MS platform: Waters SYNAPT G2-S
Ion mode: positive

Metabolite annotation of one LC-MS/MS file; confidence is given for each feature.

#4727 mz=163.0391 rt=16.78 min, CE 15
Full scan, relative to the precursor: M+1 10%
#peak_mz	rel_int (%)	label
77.038	72.4	C6H5+
92.026	100.0
101.038	68.0	C8H5+
120.022	82.8
133.027	61.6	C8H5O2+
163.039	86.2	precursor
-> Likely formula C9H6O3 ([M+H]+, ion C9H7O3+). Confidence 0.79.
Ranked candidates for C9H6O3 [M+H]+: 3-hydroxycumarine, O=c1oc2ccccc2cc1O (0.32) | Cc1coc2c1oc1ccoc12 (0.14) | 4-hydroxyisochromen-1-one, O=c1occ(O)c2ccccc12 (0.11) | none of these (0.43)

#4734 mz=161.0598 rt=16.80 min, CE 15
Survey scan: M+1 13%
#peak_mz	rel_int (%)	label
77.041	31.0
79.052	10.2	C6H7+
89.038	24.2	C7H5+
90.012	16.6
90.045	13.1
90.049	31.6
103.051	35.6
103.055	58.7	C8H7+
105.070	11.2	C8H9+
109.078	10.5
117.070	21.1	C9H9+
118.041	46.6
119.046	32.9
130.068	14.3
133.032	14.9
133.065	100.0	C9H9O+
134.072	42.2
147.065	26.7
161.060	17.4	precursor
-> Ion formula C10H9O2+; adduct and structure open. Confidence 0.96.

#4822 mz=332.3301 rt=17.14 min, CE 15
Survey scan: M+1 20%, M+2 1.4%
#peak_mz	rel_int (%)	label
91.055	26.4	C7H7+
93.071	2.6
95.089	2.4
128.069	2.6
147.842	2.5
149.021	3.0
177.074	2.5
198.846	4.4
215.132	4.7
215.952	2.3
216.090	2.6
217.037	2.3
230.162	4.4
235.231	2.2
239.860	3.4
240.269	82.2	C16H34N+
241.277	2.7
256.014	3.0
257.107	3.7
258.880	5.8
273.256	4.3	C20H33+
302.139	2.7
302.724	2.5
305.289	4.8
320.025	2.3
326.175	2.9
329.179	5.1
332.331	100.0	precursor
-> Benzyl-dimethyl-tetradecylammonium, CCCCCCCCCCCCCC[N+](C)(C)Cc1ccccc1 or a close isomer (C23H42N, [M]+). Class: Benzene and substituted derivatives. Confidence 0.92.
Ranked candidates for C23H42N [M]+: Benzyl-dimethyl-tetradecylammonium, CCCCCCCCCCCCCC[N+](C)(C)Cc1ccccc1 (0.45) | none of these (0.55)

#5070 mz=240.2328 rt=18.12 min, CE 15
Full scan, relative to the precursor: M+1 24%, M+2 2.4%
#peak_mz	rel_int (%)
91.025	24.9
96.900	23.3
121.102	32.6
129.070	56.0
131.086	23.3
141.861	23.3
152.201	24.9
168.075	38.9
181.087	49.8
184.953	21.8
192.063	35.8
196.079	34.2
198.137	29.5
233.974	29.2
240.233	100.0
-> Unknown.

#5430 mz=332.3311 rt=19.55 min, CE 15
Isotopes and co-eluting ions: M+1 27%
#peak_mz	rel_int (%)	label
66.041	4.4
75.033	5.0
91.056	49.5	C7H7+
92.060	13.1
95.088	6.2
105.032	2.9
132.091	15.4
149.061	4.4
196.112	3.7
235.298	3.1
240.269	100.0	C16H34N+
240.290	3.1
240.808	4.2
243.189	7.5
252.972	5.0
277.122	8.5
285.135	4.2
291.996	4.4
295.191	6.9
298.269	4.8
304.143	12.2
323.665	12.2
323.697	7.1
328.742	4.8
332.334	64.1
-> Benzyl-dimethyl-tetradecylammonium, CCCCCCCCCCCCCC[N+](C)(C)Cc1ccccc1 or a close isomer (C23H42N, [M]+). Class: Benzene and substituted derivatives. Confidence 1.00.
Ranked candidates: Benzyl-dimethyl-tetradecylammonium, CCCCCCCCCCCCCC[N+](C)(C)Cc1ccccc1 as [M]+ (0.44) | N-benzylhexadecan-1-amine, CCCCCCCCCCCCCCCCNCc1ccccc1 as [M+H]+ (0.05) | Piptamine(antibiotic), CCCCCCCCCCCCCCCN(C)Cc1ccccc1 as [M+H]+ (0.03) | none of these (0.48)

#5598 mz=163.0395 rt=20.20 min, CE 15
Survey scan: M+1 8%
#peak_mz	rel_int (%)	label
77.040	20.8	C6H5+
85.994	24.6
92.026	36.9
93.982	16.1
105.035	17.6
107.049	30.7	C7H7O+
123.055	28.4
133.027	20.0	C8H5O2+
135.044	100.0	C8H7O2+
149.024	24.6	C8H5O3+
163.040	55.3
-> Likely formula C9H6O3 ([M+H]+, ion C9H7O3+). Confidence 0.92.

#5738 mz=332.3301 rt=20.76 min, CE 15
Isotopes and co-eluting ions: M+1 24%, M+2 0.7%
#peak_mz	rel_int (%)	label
79.054	2.6
91.055	17.0	C7H7+
106.131	2.5
143.060	3.2
175.109	3.9
177.091	2.6
179.070	2.9
181.032	5.2
183.099	3.8
189.110	2.5
233.161	8.5
240.269	89.4	C16H34N+
241.272	7.7
246.844	10.0
248.087	3.6
253.193	3.6
254.003	2.5
285.970	3.3
303.168	2.6
332.332	100.0	precursor
-> Benzyl-dimethyl-tetradecylammonium, CCCCCCCCCCCCCC[N+](C)(C)Cc1ccccc1 or a close isomer (C23H42N, [M]+). Class: Benzene and substituted derivatives. Confidence 0.94.
Ranked candidates for C23H42N [M]+: Benzyl-dimethyl-tetradecylammonium, CCCCCCCCCCCCCC[N+](C)(C)Cc1ccccc1 (0.46) | none of these (0.54)

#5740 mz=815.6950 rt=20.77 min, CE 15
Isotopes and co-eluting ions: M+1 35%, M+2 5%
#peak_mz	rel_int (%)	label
81.070	3.0
86.098	4.3	C5H12N+
98.985	2.0
124.999	6.9
144.130	3.7
184.073	100.0
185.075	8.8
185.082	3.2
186.079	3.1
227.197	2.3
259.160	2.5
267.994	2.3
287.900	2.0
310.285	2.5
382.406	2.0
427.681	2.2
483.196	2.8
497.328	4.6
519.416	3.4
540.467	2.8
590.687	2.2
603.469	2.1
609.416	3.7
613.612	2.5
699.053	2.0
783.345	3.1
785.630	4.0
815.694	11.6	precursor
-> SM 42:1;O2, C47H95N2O6P, [M+H]+; sphingomyelin by its class-specific fragments.
